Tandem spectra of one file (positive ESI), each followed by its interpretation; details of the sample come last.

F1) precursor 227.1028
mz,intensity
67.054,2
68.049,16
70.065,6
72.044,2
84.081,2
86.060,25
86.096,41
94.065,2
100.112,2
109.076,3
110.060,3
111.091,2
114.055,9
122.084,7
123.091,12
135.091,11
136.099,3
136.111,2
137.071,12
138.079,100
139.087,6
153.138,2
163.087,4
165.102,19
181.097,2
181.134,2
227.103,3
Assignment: Likely formula C10H14N2O4 ([M+H]+, ion C10H15N2O4+). It comes off at 151 s.
Assigned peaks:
- m/z 68.049 C4H6N+ loss of C6H9NO4
- m/z 70.065 C4H8N+ loss of C6H7NO4
- m/z 86.060 C4H8NO+ loss of C6H7NO3
- m/z 86.096 C5H12N+ loss of C5H3NO4
- m/z 114.055 C5H8NO2+ loss of C5H7NO2
- m/z 123.091 C7H11N2+ loss of C3H4O4
- m/z 135.091 C8H11N2+ loss of C2H4O4
- m/z 137.071 C7H9N2O+ loss of C3H6O3
- m/z 138.079 C7H10N2O+•
- m/z 139.087 C7H11N2O+ loss of C3H4O3
- m/z 165.102 C9H13N2O+ loss of CH2O3
- m/z 227.103 C10H15N2O4+ precursor

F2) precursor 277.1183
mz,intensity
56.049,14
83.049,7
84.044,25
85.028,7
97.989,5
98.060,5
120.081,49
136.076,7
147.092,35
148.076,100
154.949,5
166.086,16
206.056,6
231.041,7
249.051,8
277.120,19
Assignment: The ion is C14H17N2O4+. Class: Carboxylic acids and derivatives. It comes off at 155 s.
Assigned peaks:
- m/z 56.049 C3H6N+
- m/z 83.049 C5H7O+ loss of C9H10N2O3
- m/z 84.044 C4H6NO+ loss of C10H11NO3
- m/z 85.028 C4H5O2+ loss of C10H12N2O2
- m/z 98.060 C5H8NO+ loss of C9H9NO3
- m/z 120.081 C8H10N+ loss of C6H7NO4
- m/z 136.076 C8H10NO+ loss of C6H7NO3
- m/z 147.092 C9H11N2+ loss of C5H6O4
- m/z 148.076 C9H10NO+ loss of C5H7NO3
- m/z 166.086 C9H12NO2+ loss of C5H5NO2
- m/z 277.120 C14H17N2O4+ precursor
Candidates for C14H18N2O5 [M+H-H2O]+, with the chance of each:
- 0.09 2-[3-(3-aminophenyl)propanoylamino]pentanedioic acid, Nc1cccc(CCC(=O)NC(CCC(=O)O)C(=O)O)c1
- 0.03 O=C(O)CCC(NC(=O)CCCc1ccccn1)C(=O)O (in silico)
- 0.88 not listed

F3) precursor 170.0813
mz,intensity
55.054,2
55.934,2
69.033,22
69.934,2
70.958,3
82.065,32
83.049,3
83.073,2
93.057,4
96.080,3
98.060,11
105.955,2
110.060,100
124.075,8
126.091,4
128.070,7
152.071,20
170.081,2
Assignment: The ion is C8H12NO3+. It comes off at 156 s.
Assigned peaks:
- m/z 69.033 C4H5O+ loss of C4H7NO2
- m/z 82.065 C5H8N+ loss of C3H4O3
- m/z 98.060 C5H8NO+ loss of C3H4O2
- m/z 110.060 C6H8NO+ loss of C2H4O2
- m/z 124.075 C7H10NO+ loss of CH2O2
- m/z 126.091 C7H12NO+ loss of CO2
- m/z 128.070 C6H10NO2+ loss of C2H2O
- m/z 152.071 C8H10NO2+ loss of H2O
- m/z 170.081 C8H12NO3+ precursor

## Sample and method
Source: Amycolatopsis japonicum
Mass spectrometer: Orbitrap ID-X
Preparation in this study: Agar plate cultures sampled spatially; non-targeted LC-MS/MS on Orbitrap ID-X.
Genotype: EDDS gene deletion mutant
Setting: agar plate
Dataset: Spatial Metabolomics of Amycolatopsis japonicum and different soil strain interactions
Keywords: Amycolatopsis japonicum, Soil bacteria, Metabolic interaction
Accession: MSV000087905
